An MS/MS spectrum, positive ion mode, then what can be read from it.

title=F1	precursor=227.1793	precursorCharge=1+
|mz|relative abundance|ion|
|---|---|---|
|105.070|0.018|C8H9+|
|117.070|0.018|C9H9+|
|128.062|0.025||
|129.070|0.102|C10H9+ (loss of C7H14)|
|131.086|0.057|C10H11+ (loss of C7H12)|
|142.078|0.021||
|143.086|0.355|C11H11+ (loss of C6H12)|
|145.102|0.040|C11H13+ (loss of C6H10)|
|157.101|0.218|C12H13+ (loss of C5H10)|
|159.117|0.016|C12H15+ (loss of C5H8)|
|171.117|0.276|C13H15+ (loss of C4H8)|
|185.133|0.111|C14H17+ (loss of C3H6)|
|199.148|0.022|C15H19+ (loss of C2H4)|
|227.180|1.000|precursor|
Result: The ion is C17H23+. RT 11.4 min. Energy setting: 32.

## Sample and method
Organism or sample type: Homo sapiens
Acquired on: Thermo Q Exactive HF-X Orbitrap
Preparation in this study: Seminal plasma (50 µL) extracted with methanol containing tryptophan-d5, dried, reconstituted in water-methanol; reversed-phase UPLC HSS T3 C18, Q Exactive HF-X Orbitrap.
Clinical group: low semen quality
Birth outcome: Not-live birth
Material: seminal plasma
This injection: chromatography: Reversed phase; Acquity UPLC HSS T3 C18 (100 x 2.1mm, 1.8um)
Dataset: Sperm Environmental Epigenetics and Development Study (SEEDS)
